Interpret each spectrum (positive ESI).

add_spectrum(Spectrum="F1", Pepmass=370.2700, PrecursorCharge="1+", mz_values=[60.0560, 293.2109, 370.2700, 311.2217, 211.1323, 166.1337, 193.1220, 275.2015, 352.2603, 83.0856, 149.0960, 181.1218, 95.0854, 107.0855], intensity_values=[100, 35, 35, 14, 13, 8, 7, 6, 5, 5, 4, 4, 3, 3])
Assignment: Level 4: C19H35N3O4 | [M+H]+. Retention 4.0 min.
Annotated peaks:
- 83.0856 C6H11+
- 166.1337 C9H16N3+
- 193.1220 C12H17O2+ (C7H19N3O2 lost)
- 211.1323 C12H19O3+ (C7H17N3O lost)
- 293.2109 C18H29O3+ (CH7N3O lost)
- 311.2217 C18H31O4+ (CH5N3 lost)
- 352.2603 C19H34N3O3+ (H2O lost)
- 370.2700 C19H36N3O4+ (precursor)

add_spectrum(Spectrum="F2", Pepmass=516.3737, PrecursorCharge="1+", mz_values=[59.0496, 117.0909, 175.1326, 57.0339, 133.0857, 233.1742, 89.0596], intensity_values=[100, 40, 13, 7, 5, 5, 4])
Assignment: Likely formula C24H50O10 ([M+NH4]+, ion C24H54NO10+). Class: Organooxygen compounds. Retention 4.1 min.
Structure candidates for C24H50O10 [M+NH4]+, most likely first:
- CC(CO)OCC(C)OCC(C)OCC(C)OCC(C)OCC(C)OCCOCCOCCO (in silico) 0.10
- CC(O)COC(C)COC(C)COC(C)COC(C)COC(C)COC(C)COC(CO)CO (in silico) 0.05
- other 0.85
Annotated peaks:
- 57.0339 C3H5O+
- 59.0496 C3H7O+
- 89.0596 C4H9O2+
- 117.0909 C6H13O2+
- 133.0857 C6H13O3+
- 175.1326 C9H19O3+
- 233.1742 C12H25O4+

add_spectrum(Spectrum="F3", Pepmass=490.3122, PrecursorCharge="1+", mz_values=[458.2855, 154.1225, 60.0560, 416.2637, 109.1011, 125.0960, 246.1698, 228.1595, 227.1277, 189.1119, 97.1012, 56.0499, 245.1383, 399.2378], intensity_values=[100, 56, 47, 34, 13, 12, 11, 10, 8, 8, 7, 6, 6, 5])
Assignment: Likely formula C23H43N3O8 ([M+H]+, ion C23H44N3O8+). Retention 4.1 min.
Annotated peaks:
- 56.0499 C3H6N+
- 97.1012 C7H13+
- 109.1011 C8H13+
- 125.0960 C8H13O+
- 154.1225 C9H16NO+
- 189.1119 C9H17O4+
- 227.1277 C12H19O4+
- 228.1595 C12H22NO3+
- 245.1383 C12H21O5+
- 246.1698 C12H24NO4+
- 399.2378 C21H35O7+ (C2H9N3O lost)
- 416.2637 C21H38NO7+ (C2H6N2O lost)
- 458.2855 C22H40N3O7+ (CH4O lost)

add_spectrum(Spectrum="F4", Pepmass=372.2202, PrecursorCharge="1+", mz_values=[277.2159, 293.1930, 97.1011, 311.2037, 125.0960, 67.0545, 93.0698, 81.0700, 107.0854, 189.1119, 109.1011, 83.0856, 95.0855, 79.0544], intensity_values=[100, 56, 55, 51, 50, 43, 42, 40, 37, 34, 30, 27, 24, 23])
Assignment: Ion C19H34NO4S+; neutral C19H33NO4S, RDBE 4; structure open. Retention 4.1 min.
Annotated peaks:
- 67.0545 C5H7+
- 79.0544 C6H7+
- 81.0700 C6H9+
- 83.0856 C6H11+
- 93.0698 C7H9+
- 95.0855 C7H11+
- 97.1011 C7H13+
- 107.0854 C8H11+
- 109.1011 C8H13+
- 125.0960 C8H13O+
- 189.1119 C9H17O4+ (C10H17NS lost)
- 277.2159 C18H29O2+ (CH5NO2S lost)
- 293.1930 C18H29OS+ (CH5NO3 lost)
- 311.2037 C18H31O2S+ (CH3NO2 lost)

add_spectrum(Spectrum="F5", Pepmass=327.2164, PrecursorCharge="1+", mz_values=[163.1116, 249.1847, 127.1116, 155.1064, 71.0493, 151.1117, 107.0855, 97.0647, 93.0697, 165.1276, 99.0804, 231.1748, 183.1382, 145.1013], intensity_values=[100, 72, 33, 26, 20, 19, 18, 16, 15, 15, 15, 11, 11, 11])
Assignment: The ion is C18H31O5+. Retention 4.1 min.
Annotated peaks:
- 71.0493 C4H7O+
- 93.0697 C7H9+
- 97.0647 C6H9O+
- 99.0804 C6H11O+
- 107.0855 C8H11+
- 127.1116 C8H15O+
- 145.1013 C11H13+ (C7H18O5 lost)
- 151.1117 C10H15O+ (C8H16O4 lost)
- 155.1064 C9H15O2+ (C9H16O3 lost)
- 163.1116 C11H15O+ (C7H16O4 lost)
- 165.1276 C11H17O+ (C7H14O4 lost)
- 183.1382 C11H19O2+ (C7H12O3 lost)
- 231.1748 C16H23O+ (C2H8O4 lost)
- 249.1847 C16H25O2+ (C2H6O3 lost)

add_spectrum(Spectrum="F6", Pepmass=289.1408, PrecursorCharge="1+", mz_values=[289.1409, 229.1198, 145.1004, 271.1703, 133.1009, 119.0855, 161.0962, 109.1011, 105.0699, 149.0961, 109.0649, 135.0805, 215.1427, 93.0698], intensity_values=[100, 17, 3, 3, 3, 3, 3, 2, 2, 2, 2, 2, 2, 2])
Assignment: Likely formula C15H22O4 ([M+Na]+, ion C15H22NaO4+). Retention 4.2 min.
Structure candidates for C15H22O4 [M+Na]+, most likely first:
- CC(=O)C=CC12OC1(C)CCC(OC(C)=O)C2(C)C 0.16
- CC(=O)C=CC12OC1(C)C(OC(C)=O)CCC2(C)C 0.04
- CC(=O)OC1CCC2(C)CC3C=CC2(OO3)C1(C)C 0.03
- other 0.77
Annotated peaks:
- 93.0698 C7H9+ (C8H13NaO4 lost)
- 105.0699 C8H9+ (C7H13NaO4 lost)
- 109.0649 C7H9O+ (C8H13NaO3 lost)
- 109.1011 C8H13+ (C7H9NaO4 lost)
- 119.0855 C9H11+ (C6H11NaO4 lost)
- 133.1009 C10H13+ (C5H9NaO4 lost)
- 135.0805 C9H11O+ (C6H11NaO3 lost)
- 145.1004 C11H13+ (C4H9NaO4 lost)
- 149.0961 C10H13O+ (C5H9NaO3 lost)
- 161.0962 C11H13O+ (C4H9NaO3 lost)
- 215.1427 C15H19O+ (H3NaO3 lost)
- 229.1198 C13H18NaO2+ (C2H4O2 lost)
- 289.1409 C15H22NaO4+ (precursor)

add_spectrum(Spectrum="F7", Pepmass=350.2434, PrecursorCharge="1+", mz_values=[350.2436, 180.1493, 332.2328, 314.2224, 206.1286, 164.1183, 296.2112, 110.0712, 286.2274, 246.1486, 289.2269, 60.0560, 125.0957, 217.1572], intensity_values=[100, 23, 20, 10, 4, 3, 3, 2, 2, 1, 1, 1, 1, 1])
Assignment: Likely formula C19H31N3O3 ([M+H]+, ion C19H32N3O3+). Retention 4.3 min.
Annotated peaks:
- 110.0712 C5H8N3+
- 125.0957 C8H13O+
- 164.1183 C9H14N3+ (C10H18O3 lost)
- 180.1493 C10H18N3+ (C9H14O3 lost)
- 206.1286 C11H16N3O+ (C8H16O2 lost)
- 246.1486 C15H20NO2+ (C4H12N2O lost)
- 286.2274 C18H28N3+ (CH2O2 + H2O lost)
- 289.2269 C18H29N2O+ (CH3NO2 lost)
- 296.2112 C19H26N3+ (3 H2O lost)
- 314.2224 C19H28N3O+ (2 H2O lost)
- 332.2328 C19H30N3O2+ (H2O lost)
- 350.2436 C19H32N3O3+ (precursor)

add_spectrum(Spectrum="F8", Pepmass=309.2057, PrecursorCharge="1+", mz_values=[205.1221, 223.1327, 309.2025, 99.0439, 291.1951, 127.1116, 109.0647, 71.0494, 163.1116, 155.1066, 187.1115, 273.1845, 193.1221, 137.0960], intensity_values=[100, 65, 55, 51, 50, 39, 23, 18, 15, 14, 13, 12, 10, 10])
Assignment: Unknown. Retention 4.3 min.

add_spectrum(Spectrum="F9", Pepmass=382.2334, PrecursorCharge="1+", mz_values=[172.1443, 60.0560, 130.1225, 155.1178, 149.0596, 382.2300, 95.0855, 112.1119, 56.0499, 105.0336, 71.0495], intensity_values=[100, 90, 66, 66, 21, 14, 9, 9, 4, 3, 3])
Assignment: Best formula C19H31N3O5 as [M+H]+; not identified further. Retention 4.3 min.
Annotated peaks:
- 95.0855 C7H11+
- 112.1119 C7H14N+
- 130.1225 C7H16NO+
- 149.0596 C9H9O2+
- 155.1178 C8H15N2O+
- 172.1443 C8H18N3O+
- 382.2300 C19H32N3O5+ (precursor)

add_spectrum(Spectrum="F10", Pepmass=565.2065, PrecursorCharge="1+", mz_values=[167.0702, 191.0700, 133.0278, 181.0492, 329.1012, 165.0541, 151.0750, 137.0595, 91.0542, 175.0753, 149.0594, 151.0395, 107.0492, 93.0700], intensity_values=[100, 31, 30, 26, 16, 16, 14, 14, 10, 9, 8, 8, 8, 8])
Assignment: The ion is C31H33O10+. Retention 4.3 min.
Annotated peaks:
- 91.0542 C7H7+
- 93.0700 C7H9+
- 107.0492 C7H7O+
- 133.0278 C8H5O2+
- 137.0595 C8H9O2+
- 149.0594 C9H9O2+
- 151.0395 C8H7O3+
- 151.0750 C9H11O2+
- 165.0541 C9H9O3+
- 167.0702 C9H11O3+
- 175.0753 C11H11O2+
- 181.0492 C9H9O4+
- 191.0700 C11H11O3+
- 329.1012 C18H17O6+

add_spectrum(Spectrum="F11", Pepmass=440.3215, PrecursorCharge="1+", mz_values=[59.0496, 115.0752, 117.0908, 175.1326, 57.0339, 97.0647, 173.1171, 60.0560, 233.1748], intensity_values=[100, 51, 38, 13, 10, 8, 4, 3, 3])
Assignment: Likely formula C21H42O8 ([M+NH4]+, ion C21H46NO8+). Class: Organooxygen compounds. Retention 4.3 min.
Structure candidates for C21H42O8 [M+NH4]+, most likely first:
- CC(O)COC(C)COC(C)COC(C)COC(C)COC(C)COCC1CO1 (in silico) 0.10
- CC(=O)COC(C)COC(C)COC(C)COC(C)COC(C)COC(C)CO (in silico) 0.03
- other 0.87
Annotated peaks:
- 57.0339 C3H5O+
- 59.0496 C3H7O+
- 97.0647 C6H9O+
- 115.0752 C6H11O2+
- 117.0908 C6H13O2+
- 175.1326 C9H19O3+

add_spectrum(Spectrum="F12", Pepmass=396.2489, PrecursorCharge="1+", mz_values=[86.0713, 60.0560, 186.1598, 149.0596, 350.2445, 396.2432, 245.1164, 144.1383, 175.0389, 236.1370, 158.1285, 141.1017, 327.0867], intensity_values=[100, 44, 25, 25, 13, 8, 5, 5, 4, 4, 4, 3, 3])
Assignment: Best ion formula, uncertain: C20H34N3O5+. Retention 4.5 min.
Annotated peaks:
- 86.0713 C3H8N3+
- 144.1383 C8H18NO+
- 149.0596 C9H9O2+
- 175.0389 C10H7O3+
- 186.1598 C9H20N3O+
- 350.2445 C19H32N3O3+ (CH2O2 lost)

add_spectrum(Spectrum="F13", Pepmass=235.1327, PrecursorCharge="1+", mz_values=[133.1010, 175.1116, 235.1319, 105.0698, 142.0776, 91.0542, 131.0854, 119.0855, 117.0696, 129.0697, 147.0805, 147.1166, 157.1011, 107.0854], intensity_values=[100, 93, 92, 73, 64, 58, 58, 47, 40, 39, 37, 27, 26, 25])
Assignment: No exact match. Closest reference: Eremofortin B, CC(C)=C1CC2(C)C(=CC1=O)C1OC1C(O)C2C ([M+H]+ 249.1485), shifted by -14.0157 (-CH2). So [M+H]+ of C14H18O3. The formula is firmer than the structure. Retention 4.5 min.
Annotated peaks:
- 91.0542 C7H7+ (C7H12O3 lost)
- 105.0698 C8H9+ (C6H10O3 lost)
- 107.0854 C8H11+ (C6H8O3 lost)
- 117.0696 C9H9+ (C5H10O3 lost)
- 119.0855 C9H11+ (C5H8O3 lost)
- 129.0697 C10H9+ (C4H10O3 lost)
- 131.0854 C10H11+ (C4H8O3 lost)
- 133.1010 C10H13+ (C4H6O3 lost)
- 142.0776 C11H10+•
- 147.0805 C10H11O+ (C4H8O2 lost)
- 147.1166 C11H15+ (C3H4O3 lost)
- 157.1011 C12H13+ (C2H6O3 lost)
- 175.1116 C12H15O+ (C2H4O2 lost)
- 235.1319 C14H19O3+ (precursor)

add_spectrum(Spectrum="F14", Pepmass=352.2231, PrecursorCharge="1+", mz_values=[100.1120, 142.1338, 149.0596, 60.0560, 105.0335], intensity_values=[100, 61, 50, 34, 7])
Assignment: Likely formula C18H29N3O4 ([M+H]+, ion C18H30N3O4+). Retention 4.5 min.
Annotated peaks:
- 100.1120 C6H14N+
- 105.0335 C7H5O+
- 142.1338 C7H16N3+
- 149.0596 C9H9O2+

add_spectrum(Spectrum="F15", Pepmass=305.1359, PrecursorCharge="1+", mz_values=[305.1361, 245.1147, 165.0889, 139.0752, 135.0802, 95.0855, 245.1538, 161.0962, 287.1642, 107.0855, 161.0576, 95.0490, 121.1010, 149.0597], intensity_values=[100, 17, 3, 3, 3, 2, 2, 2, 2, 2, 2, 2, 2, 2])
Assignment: Likely formula C15H22O5 ([M+Na]+, ion C15H22NaO5+). Retention 4.5 min.
Annotated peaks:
- 95.0490 C6H7O+
- 95.0855 C7H11+
- 107.0855 C8H11+ (C7H11NaO5 lost)
- 121.1010 C9H13+ (C6H9NaO5 lost)
- 135.0802 C9H11O+ (C6H11NaO4 lost)
- 139.0752 C8H11O2+ (C7H11NaO3 lost)
- 149.0597 C9H9O2+ (C6H13NaO3 lost)
- 161.0576 C8H10NaO2+ (C7H12O3 lost)
- 161.0962 C11H13O+ (C4H9NaO4 lost)
- 165.0889 C8H14NaO2+ (C7H8O3 lost)
- 245.1147 C13H18NaO3+ (C2H4O2 lost)
- 305.1361 C15H22NaO5+ (precursor)

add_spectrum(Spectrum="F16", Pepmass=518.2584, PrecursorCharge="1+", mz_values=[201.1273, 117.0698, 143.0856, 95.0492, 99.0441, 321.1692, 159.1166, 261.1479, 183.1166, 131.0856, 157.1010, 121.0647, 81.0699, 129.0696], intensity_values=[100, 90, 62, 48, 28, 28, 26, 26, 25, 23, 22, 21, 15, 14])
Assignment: Likely formula C24H36O11 ([M+NH4]+, ion C24H40NO11+). Retention 4.8 min.
Annotated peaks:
- 81.0699 C6H9+
- 95.0492 C6H7O+
- 99.0441 C5H7O2+
- 117.0698 C9H9+
- 121.0647 C8H9O+
- 129.0696 C10H9+
- 131.0856 C10H11+
- 143.0856 C11H11+
- 157.1010 C12H13+
- 159.1166 C12H15+
- 183.1166 C14H15+
- 201.1273 C14H17O+
- 261.1479 C16H21O3+
- 321.1692 C18H25O5+ (C6H15NO6 lost)

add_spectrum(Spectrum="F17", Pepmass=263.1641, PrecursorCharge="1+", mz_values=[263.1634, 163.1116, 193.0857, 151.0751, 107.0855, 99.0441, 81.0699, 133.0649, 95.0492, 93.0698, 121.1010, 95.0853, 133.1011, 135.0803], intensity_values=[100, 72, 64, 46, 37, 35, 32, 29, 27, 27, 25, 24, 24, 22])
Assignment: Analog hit: FA 18:3;O2 | [M+H-H2O]+ | delta -30.0470 | -C2H6. That gives C16H23O3+. Treat the relationship as a lead only. Retention 4.9 min.
Annotated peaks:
- 81.0699 C6H9+ (C10H14O3 lost)
- 93.0698 C7H9+ (C9H14O3 lost)
- 95.0492 C6H7O+ (C10H16O2 lost)
- 95.0853 C7H11+ (C9H12O3 lost)
- 107.0855 C8H11+ (C8H12O3 lost)
- 121.1010 C9H13+ (C7H10O3 lost)
- 133.0649 C9H9O+ (C7H14O2 lost)
- 133.1011 C10H13+ (C6H10O3 lost)
- 135.0803 C9H11O+ (C7H12O2 lost)
- 163.1116 C11H15O+ (C5H8O2 lost)
- 193.0857 C11H13O3+ (C5H10 lost)
- 263.1634 C16H23O3+ (precursor)

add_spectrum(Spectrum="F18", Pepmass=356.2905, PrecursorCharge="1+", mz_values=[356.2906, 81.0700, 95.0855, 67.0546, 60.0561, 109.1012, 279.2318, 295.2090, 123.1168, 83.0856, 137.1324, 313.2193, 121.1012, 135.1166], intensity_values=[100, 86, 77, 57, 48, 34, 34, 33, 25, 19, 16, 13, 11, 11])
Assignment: Likely formula C19H37N3O3 ([M+H]+, ion C19H38N3O3+). Retention 4.9 min.
Structure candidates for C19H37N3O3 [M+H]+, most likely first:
- NC(N)=NCC(=CC(=O)O)CCCCCCCCCCCCCCO 0.11
- other 0.89
Annotated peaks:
- 67.0546 C5H7+
- 81.0700 C6H9+
- 83.0856 C6H11+
- 95.0855 C7H11+
- 109.1012 C8H13+
- 121.1012 C9H13+
- 123.1168 C9H15+
- 135.1166 C10H15+
- 137.1324 C10H17+
- 279.2318 C18H31O2+ (CH7N3O lost)
- 356.2906 C19H38N3O3+ (precursor)

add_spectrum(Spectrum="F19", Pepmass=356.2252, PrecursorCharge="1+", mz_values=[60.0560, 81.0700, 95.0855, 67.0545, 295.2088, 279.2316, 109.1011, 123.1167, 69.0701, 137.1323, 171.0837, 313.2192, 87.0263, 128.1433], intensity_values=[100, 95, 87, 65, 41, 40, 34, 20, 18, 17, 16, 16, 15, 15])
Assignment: The ion is C19H34NO3S+. Retention 4.9 min.
Annotated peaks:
- 67.0545 C5H7+
- 69.0701 C5H9+
- 81.0700 C6H9+
- 87.0263 C4H7S+
- 95.0855 C7H11+
- 109.1011 C8H13+
- 123.1167 C9H15+
- 128.1433 C8H18N+
- 137.1323 C10H17+
- 171.0837 C9H15OS+ (C10H19NO2 lost)
- 279.2316 C18H31O2+ (CH3NOS lost)
- 295.2088 C18H31OS+ (CH3NO2 lost)
- 313.2192 C18H33O2S+ (HNCO lost)

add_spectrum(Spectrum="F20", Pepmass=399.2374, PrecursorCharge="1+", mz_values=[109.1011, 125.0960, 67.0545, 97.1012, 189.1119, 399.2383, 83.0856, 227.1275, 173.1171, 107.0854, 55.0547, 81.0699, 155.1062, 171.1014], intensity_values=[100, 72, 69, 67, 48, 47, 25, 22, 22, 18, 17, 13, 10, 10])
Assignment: The ion is C21H35O7+. Retention 5.0 min.
Annotated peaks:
- 55.0547 C4H7+
- 67.0545 C5H7+
- 81.0699 C6H9+
- 83.0856 C6H11+
- 97.1012 C7H13+
- 107.0854 C8H11+
- 109.1011 C8H13+
- 125.0960 C8H13O+
- 155.1062 C9H15O2+
- 171.1014 C9H15O3+
- 173.1171 C9H17O3+
- 189.1119 C9H17O4+
- 227.1275 C12H19O4+ (C9H16O3 lost)
- 399.2383 C21H35O7+ (precursor)

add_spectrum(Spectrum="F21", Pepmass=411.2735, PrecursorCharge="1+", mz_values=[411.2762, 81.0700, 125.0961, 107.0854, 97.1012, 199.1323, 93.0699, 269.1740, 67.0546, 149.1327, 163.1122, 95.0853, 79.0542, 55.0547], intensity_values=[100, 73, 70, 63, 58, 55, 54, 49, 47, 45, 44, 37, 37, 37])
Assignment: Likely formula C23H38O6 ([M+H]+, ion C23H39O6+). Retention 5.1 min.
Annotated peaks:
- 55.0547 C4H7+
- 67.0546 C5H7+
- 79.0542 C6H7+
- 81.0700 C6H9+
- 93.0699 C7H9+
- 95.0853 C7H11+
- 97.1012 C7H13+
- 107.0854 C8H11+
- 125.0961 C8H13O+
- 149.1327 C11H17+
- 163.1122 C11H15O+
- 199.1323 C11H19O3+
- 269.1740 C15H25O4+ (C8H14O2 lost)
- 411.2762 C23H39O6+ (precursor)

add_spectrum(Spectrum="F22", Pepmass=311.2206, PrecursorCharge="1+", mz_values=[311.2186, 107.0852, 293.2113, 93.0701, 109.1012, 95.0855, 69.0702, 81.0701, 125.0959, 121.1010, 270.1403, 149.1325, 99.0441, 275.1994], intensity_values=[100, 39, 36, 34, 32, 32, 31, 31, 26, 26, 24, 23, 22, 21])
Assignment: C18H32O5, [M+H-H2O]+: FA 18:2;O3 or an isomer (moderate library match). Class: fatty acid. Retention 5.2 min.
Annotated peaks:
- 69.0702 C5H9+
- 81.0701 C6H9+
- 93.0701 C7H9+
- 95.0855 C7H11+
- 107.0852 C8H11+
- 109.1012 C8H13+
- 121.1010 C9H13+ (C9H18O4 lost)
- 125.0959 C8H13O+ (C10H18O3 lost)
- 149.1325 C11H17+ (C7H14O4 lost)
- 275.1994 C18H27O2+ (2 H2O lost)
- 293.2113 C18H29O3+ (H2O lost)
- 311.2186 C18H31O4+ (precursor)

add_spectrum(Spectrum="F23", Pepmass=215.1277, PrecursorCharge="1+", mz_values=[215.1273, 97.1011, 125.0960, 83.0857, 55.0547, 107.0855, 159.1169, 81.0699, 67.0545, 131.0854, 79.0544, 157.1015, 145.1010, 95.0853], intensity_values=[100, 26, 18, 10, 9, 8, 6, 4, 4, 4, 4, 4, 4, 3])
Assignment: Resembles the [M+H]+ spectrum of Azelaic acid (O=C(O)CCCCCCCC(=O)O, m/z 189.1121); the precursor differs by +C2H2. Formula C11H18O4, [M+H]+. The scaffold is a hypothesis. Retention 5.4 min.
Annotated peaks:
- 55.0547 C4H7+ (C7H12O4 lost)
- 67.0545 C5H7+ (C6H12O4 lost)
- 79.0544 C6H7+ (C5H12O4 lost)
- 81.0699 C6H9+ (C5H10O4 lost)
- 83.0857 C6H11+ (C5H8O4 lost)
- 95.0853 C7H11+ (C4H8O4 lost)
- 97.1011 C7H13+ (C4H6O4 lost)
- 107.0855 C8H11+ (C3H8O4 lost)
- 125.0960 C8H13O+ (C3H6O3 lost)
- 131.0854 C10H11+ (CH8O4 lost)
- 215.1273 C11H19O4+ (precursor)

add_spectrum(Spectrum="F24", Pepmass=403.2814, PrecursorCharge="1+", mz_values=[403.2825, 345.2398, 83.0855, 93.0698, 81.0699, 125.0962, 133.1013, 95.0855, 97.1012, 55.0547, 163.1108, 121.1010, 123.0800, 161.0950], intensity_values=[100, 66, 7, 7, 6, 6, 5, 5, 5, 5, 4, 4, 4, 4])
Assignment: Likely formula C23H40O4 ([M+Na]+, ion C23H40NaO4+). Retention 5.4 min.
Structure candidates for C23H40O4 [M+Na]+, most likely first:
- CC1(C)OCC(C2(C)CCC3C(C)(CCC4C(C)(C)C(O)CCC34C)O2)O1 0.17
- CC1CCC2C3(C)COC(C)(C)OC3CCC2(C)C12CCC(C)(CCO)O2 (in silico) 0.05
- other 0.78
Annotated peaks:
- 55.0547 C4H7+
- 81.0699 C6H9+
- 83.0855 C6H11+
- 93.0698 C7H9+
- 95.0855 C7H11+
- 97.1012 C7H13+
- 121.1010 C9H13+
- 123.0800 C8H11O+
- 125.0962 C8H13O+
- 133.1013 C10H13+
- 161.0950 C11H13O+
- 163.1108 C11H15O+
- 345.2398 C20H34NaO3+ (C3H6O lost)
- 403.2825 C23H40NaO4+ (precursor)

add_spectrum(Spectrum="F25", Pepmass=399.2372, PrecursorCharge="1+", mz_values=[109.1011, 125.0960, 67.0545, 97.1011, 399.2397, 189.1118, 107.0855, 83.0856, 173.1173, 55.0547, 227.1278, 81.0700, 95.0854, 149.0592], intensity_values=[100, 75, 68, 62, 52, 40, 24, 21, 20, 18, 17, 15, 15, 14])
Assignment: The ion is C21H35O7+. Retention 5.5 min.
Annotated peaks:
- 55.0547 C4H7+
- 67.0545 C5H7+
- 81.0700 C6H9+
- 83.0856 C6H11+
- 95.0854 C7H11+
- 97.1011 C7H13+
- 107.0855 C8H11+
- 109.1011 C8H13+
- 125.0960 C8H13O+
- 149.0592 C9H9O2+
- 173.1173 C9H17O3+
- 189.1118 C9H17O4+
- 227.1278 C12H19O4+ (C9H16O3 lost)
- 399.2397 C21H35O7+ (precursor)

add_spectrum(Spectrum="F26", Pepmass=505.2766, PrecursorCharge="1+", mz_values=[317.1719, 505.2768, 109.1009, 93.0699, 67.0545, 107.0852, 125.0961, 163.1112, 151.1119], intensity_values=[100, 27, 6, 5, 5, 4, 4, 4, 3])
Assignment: Likely formula C26H42O8 ([M+Na]+, ion C26H42NaO8+). Retention 5.5 min.
Annotated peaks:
- 67.0545 C5H7+
- 93.0699 C7H9+
- 107.0852 C8H11+
- 109.1009 C8H13+
- 125.0961 C8H13O+
- 317.1719 C17H26NaO4+ (C9H16O4 lost)
- 505.2768 C26H42NaO8+ (precursor)

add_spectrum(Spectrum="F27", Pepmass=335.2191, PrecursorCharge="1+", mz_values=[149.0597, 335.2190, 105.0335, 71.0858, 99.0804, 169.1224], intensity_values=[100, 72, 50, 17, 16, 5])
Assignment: The ion is C18H32NaO4+. This ion alone may not settle the call. Retention 5.5 min.
Annotated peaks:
- 71.0858 C5H11+
- 99.0804 C6H11O+
- 105.0335 C7H5O+
- 149.0597 C9H9O2+ (C9H23NaO2 lost)
- 169.1224 C10H17O2+ (C8H15NaO2 lost)
- 335.2190 C18H32NaO4+ (precursor)

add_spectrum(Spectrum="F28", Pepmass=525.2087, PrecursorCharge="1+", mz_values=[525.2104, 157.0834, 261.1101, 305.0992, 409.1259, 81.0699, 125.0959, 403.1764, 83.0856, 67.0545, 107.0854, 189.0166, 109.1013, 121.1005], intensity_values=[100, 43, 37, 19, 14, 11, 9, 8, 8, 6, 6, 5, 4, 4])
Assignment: Likely formula C27H34O9 ([M+Na]+, ion C27H34NaO9+). Class: Benzene and substituted derivatives. Retention 6.1 min.
Annotated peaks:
- 67.0545 C5H7+
- 81.0699 C6H9+
- 83.0856 C6H11+
- 107.0854 C8H11+
- 109.1013 C8H13+
- 121.1005 C9H13+
- 125.0959 C8H13O+
- 157.0834 C6H14NaO3+
- 189.0166 C8H6NaO4+
- 261.1101 C13H18NaO4+
- 305.0992 C14H18NaO6+
- 409.1259 C21H22NaO7+ (C6H12O2 lost)
- 525.2104 C27H34NaO9+ (precursor)

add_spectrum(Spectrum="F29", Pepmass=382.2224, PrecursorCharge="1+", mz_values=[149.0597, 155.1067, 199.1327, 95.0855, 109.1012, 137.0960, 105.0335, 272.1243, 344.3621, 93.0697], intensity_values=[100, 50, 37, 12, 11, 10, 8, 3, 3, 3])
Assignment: Likely formula C20H28O6 ([M+NH4]+, ion C20H32NO6+). Class: Benzene and substituted derivatives. Retention 6.2 min.
Annotated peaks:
- 95.0855 C7H11+
- 105.0335 C7H5O+
- 109.1012 C8H13+
- 137.0960 C9H13O+
- 149.0597 C9H9O2+
- 155.1067 C9H15O2+
- 199.1327 C11H19O3+ (C9H13NO3 lost)

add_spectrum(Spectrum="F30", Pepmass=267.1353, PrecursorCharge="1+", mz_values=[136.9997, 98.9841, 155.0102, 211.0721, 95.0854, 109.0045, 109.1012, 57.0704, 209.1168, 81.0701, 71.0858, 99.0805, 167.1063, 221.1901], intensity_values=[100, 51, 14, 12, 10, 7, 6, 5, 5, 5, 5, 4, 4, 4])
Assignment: Likely formula C11H23O5P ([M+H]+, ion C11H24O5P+). Class: Organic phosphonic acids and derivatives. Retention 6.3 min.
Annotated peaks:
- 57.0704 C4H9+
- 71.0858 C5H11+ (C6H13O5P lost)
- 81.0701 C6H9+ (C5H15O5P lost)
- 95.0854 C7H11+ (C4H13O5P lost)
- 98.9841 H4O4P+ (C11H20O lost)
- 99.0805 C6H11O+ (C5H13O4P lost)
- 109.0045 C2H6O3P+ (C9H18O2 lost)
- 109.1012 C8H13+ (C3H11O5P lost)
- 136.9997 C3H6O4P+ (C8H18O lost)
- 155.0102 C3H8O5P+ (C8H16 lost)
- 167.1063 C10H15O2+ (CH9O3P lost)
- 211.0721 C7H16O5P+ (C4H8 lost)

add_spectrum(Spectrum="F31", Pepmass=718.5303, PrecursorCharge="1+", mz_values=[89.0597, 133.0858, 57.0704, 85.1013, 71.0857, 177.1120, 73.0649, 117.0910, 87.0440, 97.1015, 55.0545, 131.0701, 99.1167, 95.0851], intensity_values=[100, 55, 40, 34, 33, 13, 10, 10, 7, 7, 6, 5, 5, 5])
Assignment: Likely formula C35H72O13 ([M+NH4]+, ion C35H76NO13+). Class: Organooxygen compounds. Retention 6.4 min.
Structure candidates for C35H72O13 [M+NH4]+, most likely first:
- CCCCCCCCCCCOCCOCCOCCOCCOCCOCCOCCOCCOCCOCCOCCOCCO 0.48
- other 0.52
Annotated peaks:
- 55.0545 C4H7+
- 57.0704 C4H9+
- 71.0857 C5H11+
- 73.0649 C4H9O+
- 85.1013 C6H13+
- 87.0440 C4H7O2+
- 89.0597 C4H9O2+
- 95.0851 C7H11+
- 97.1015 C7H13+
- 99.1167 C7H15+
- 117.0910 C6H13O2+
- 131.0701 C6H11O3+
- 133.0858 C6H13O3+
- 177.1120 C8H17O4+

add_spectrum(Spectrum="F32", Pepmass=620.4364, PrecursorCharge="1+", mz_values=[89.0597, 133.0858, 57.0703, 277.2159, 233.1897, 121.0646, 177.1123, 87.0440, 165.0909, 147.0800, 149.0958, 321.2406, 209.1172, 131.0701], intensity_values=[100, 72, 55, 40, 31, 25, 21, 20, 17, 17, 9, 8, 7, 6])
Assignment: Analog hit: Nonoxynol-9 | CCCCCCCCCc1ccc(OCCOCCOCCOCCOCCOCCOCCOCCOCCO)cc1 | [M+NH4]+ | delta -14.0157 | -CH2. Likely C32H58O10, observed as [M+NH4]+. Reads as one CH2 fewer (demethylated form or lower homolog). The link is tentative. Retention 6.5 min.
Annotated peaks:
- 57.0703 C4H9+
- 87.0440 C4H7O2+
- 89.0597 C4H9O2+
- 121.0646 C8H9O+
- 131.0701 C6H11O3+
- 133.0858 C6H13O3+
- 147.0800 C10H11O+
- 149.0958 C10H13O+
- 165.0909 C10H13O2+
- 177.1123 C8H17O4+
- 209.1172 C12H17O3+
- 233.1897 C16H25O+
- 277.2159 C18H29O2+

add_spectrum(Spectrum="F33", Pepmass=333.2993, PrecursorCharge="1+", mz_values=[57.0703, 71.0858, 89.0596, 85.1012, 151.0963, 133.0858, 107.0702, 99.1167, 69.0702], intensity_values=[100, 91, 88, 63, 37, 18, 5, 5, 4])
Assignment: The ion is C19H41O4+. Class: Organooxygen compounds. Retention 7.1 min.
Annotated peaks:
- 57.0703 C4H9+
- 71.0858 C5H11+
- 85.1012 C6H13+
- 99.1167 C7H15+
- 107.0702 C4H11O3+
- 151.0963 C6H15O4+ (C13H26 lost)

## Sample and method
Source given for the study: environmental samples
Mass spectrometer: Q Exactive
Preparation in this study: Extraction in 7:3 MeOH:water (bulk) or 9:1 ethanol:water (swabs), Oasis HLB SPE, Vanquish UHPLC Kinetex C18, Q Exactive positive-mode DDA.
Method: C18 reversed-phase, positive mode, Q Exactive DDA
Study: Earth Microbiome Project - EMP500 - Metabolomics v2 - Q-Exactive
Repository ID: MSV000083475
